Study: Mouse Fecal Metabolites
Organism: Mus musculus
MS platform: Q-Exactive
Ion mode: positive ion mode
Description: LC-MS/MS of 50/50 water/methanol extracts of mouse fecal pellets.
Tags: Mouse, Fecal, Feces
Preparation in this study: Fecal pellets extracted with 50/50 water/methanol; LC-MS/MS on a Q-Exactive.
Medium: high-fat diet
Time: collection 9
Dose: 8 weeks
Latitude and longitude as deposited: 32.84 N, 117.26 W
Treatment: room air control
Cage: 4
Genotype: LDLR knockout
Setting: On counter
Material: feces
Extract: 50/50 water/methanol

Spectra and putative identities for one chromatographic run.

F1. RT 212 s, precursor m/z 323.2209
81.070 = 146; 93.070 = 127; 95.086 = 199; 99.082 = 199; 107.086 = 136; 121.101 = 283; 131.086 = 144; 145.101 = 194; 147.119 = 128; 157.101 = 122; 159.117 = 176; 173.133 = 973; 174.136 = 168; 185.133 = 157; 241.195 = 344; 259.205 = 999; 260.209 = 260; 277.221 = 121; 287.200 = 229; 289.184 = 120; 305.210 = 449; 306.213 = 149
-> Composition C19H31O4+; not identified further.
Fragment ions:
305.210 = C19H29O3+
287.200 = C19H27O2+
259.205 = C18H27O+
241.195 = C18H25+
173.133 = C13H17+
159.117 = C12H15+
157.101 = C12H13+
145.101 = C11H13+
131.086 = C10H11+
121.101 = C9H13+
107.086 = C8H11+
95.086 = C7H11+
93.070 = C7H9+
81.070 = C6H9+

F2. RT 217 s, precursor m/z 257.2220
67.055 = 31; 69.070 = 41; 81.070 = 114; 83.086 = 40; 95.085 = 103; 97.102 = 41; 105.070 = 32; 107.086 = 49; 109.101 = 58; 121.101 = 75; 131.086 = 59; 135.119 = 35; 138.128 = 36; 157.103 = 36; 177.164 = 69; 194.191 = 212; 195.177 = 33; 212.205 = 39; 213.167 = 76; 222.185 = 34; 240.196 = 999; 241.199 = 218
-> Likely formula C14H28N2O2 ([M+H]+, ion C14H29N2O2+). Likely class: Fatty Acyls.
Chance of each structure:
tetradecanediamide, NC(=O)CCCCCCCCCCCCC(N)=O as [M+H]+ 0.44
13-cyanotridecanoic acid, N#CCCCCCCCCCCCCC(=O)O as [M+NH4]+ 0.07
something else 0.49
Fragment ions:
240.196 = C14H26NO2+
194.191 = C13H24N+
177.164 = C13H21+
131.086 = C10H11+
121.101 = C9H13+
109.101 = C8H13+
107.086 = C8H11+
97.102 = C7H13+
95.085 = C7H11+
83.086 = C6H11+
81.070 = C6H9+
69.070 = C5H9+

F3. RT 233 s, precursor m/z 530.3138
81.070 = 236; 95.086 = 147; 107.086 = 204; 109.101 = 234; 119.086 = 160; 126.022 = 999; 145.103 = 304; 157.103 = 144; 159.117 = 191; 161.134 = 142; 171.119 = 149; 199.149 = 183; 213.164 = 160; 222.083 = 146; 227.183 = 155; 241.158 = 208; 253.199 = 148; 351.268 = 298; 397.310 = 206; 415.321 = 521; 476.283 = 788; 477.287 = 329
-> Likely formula C27H47NO7S ([M+H]+, ion C27H48NO7S+). Likely class: Steroids and steroid derivatives.
Chance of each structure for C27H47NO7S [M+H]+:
CC(CCCC(=O)NCCS(=O)(=O)O)C1CCC2C3C(O)CC4CC(O)CCC4(C)C3CC(O)C12C (in silico) 0.14
something else 0.86
Fragment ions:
476.283 = C27H42NO4S+
351.268 = C25H35O+
253.199 = C16H29S+
241.158 = C17H21O+
227.183 = C14H27S+
213.164 = C16H21+
199.149 = C15H19+
171.119 = C10H19S+
159.117 = C12H15+
126.022 = C2H8NO3S+
119.086 = C9H11+
109.101 = C8H13+
107.086 = C8H11+
95.086 = C7H11+
81.070 = C6H9+

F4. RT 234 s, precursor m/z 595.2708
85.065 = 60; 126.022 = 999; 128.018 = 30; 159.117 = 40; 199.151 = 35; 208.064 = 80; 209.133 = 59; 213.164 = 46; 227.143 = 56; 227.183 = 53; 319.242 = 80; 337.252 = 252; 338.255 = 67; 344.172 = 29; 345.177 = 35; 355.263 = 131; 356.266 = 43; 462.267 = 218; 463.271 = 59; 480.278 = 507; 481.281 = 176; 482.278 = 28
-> Composition C26H47N2O9S2+; not identified further. Another ion of the same compound would help confirm this.
Fragment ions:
480.278 = C23H46NO5S2+
462.267 = C22H40NO9+
355.263 = C24H35O2+
227.183 = C14H27S+
227.143 = C16H19O+
213.164 = C16H21+
208.064 = C7H14NO4S+
126.022 = C2H8NO3S+
85.065 = C5H9O+

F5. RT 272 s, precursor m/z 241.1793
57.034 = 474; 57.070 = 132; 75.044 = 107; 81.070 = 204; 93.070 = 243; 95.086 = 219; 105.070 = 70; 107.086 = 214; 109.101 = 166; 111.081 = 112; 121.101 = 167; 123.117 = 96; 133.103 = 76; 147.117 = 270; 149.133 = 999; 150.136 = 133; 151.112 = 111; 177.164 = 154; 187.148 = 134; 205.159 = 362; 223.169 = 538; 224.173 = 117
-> Likely formula C14H24O3 ([M+H]+, ion C14H25O3+).
Fragment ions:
223.169 = C14H23O2+
205.159 = C14H21O+
187.148 = C14H19+
177.164 = C13H21+
151.112 = C10H15O+
149.133 = C11H17+
147.117 = C11H15+
123.117 = C9H15+
121.101 = C9H13+
111.081 = C7H11O+
109.101 = C8H13+
107.086 = C8H11+
105.070 = C8H9+
95.086 = C7H11+
93.070 = C7H9+
81.070 = C6H9+
75.044 = C3H7O2+
57.070 = C4H9+
57.034 = C3H5O+

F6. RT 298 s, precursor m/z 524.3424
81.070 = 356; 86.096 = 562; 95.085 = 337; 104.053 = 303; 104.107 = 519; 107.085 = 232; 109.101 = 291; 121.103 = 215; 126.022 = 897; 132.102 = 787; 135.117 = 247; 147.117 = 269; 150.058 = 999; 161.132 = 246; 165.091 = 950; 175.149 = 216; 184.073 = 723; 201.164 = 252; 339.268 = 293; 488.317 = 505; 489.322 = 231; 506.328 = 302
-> Formula C29H49NO5S, ion [M+H]+. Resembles Met-CDCA (CSCCC(NC(=O)CCC(C)C1CCC2C3C(O)CC4CC(O)CCC4(C)C3CCC12C)C(=O)O) but not peak for peak; possibly an isomer.
Fragment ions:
488.317 = C29H46NO3S+
339.268 = C24H35O+
201.164 = C15H21+
184.073 = C9H12O4+•
175.149 = C13H19+
165.091 = C10H13O2+
161.132 = C12H17+
150.058 = C5H12NO2S+
147.117 = C11H15+
135.117 = C10H15+
132.102 = C6H14NO2+
126.022 = C2H8NO3S+
109.101 = C8H13+
107.085 = C8H11+
104.107 = C5H14NO+
104.053 = C4H10NS+
95.085 = C7H11+
86.096 = C5H12N+
81.070 = C6H9+

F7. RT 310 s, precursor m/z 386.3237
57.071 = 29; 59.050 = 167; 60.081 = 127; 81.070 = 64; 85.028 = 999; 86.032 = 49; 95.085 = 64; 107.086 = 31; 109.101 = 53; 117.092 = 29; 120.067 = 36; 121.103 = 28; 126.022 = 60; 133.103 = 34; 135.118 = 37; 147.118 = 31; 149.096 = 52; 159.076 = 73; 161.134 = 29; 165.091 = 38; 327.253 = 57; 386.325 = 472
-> Composition C22H44NO4+; not identified further. Likely class: Fatty Acyls.
Fragment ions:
386.325 = C22H44NO4+ (precursor)
327.253 = C19H35O4+
149.096 = C10H13O+
109.101 = C8H13+
95.085 = C7H11+
85.028 = C4H5O2+
81.070 = C6H9+
60.081 = C3H10N+
59.050 = C3H7O+

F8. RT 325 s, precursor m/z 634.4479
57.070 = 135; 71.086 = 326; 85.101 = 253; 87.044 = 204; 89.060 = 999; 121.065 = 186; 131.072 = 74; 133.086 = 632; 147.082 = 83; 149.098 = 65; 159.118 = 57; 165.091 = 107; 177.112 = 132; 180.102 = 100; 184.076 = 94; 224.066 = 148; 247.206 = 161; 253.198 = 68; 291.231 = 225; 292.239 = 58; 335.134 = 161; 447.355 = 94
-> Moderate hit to Nonoxynol-9, CCCCCCCCCc1ccc(OCCOCCOCCOCCOCCOCCOCCOCCOCCO)cc1; C33H60O10 as [M+NH4]+. The formula is firmer than the structure. Belongs to Phenol ethers.
Fragment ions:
291.231 = C19H31O2+
247.206 = C17H27O+
177.112 = C8H17O4+
165.091 = C10H13O2+
133.086 = C6H13O3+
121.065 = C8H9O+
89.060 = C4H9O2+
87.044 = C4H7O2+
85.101 = C6H13+
71.086 = C5H11+
57.070 = C4H9+
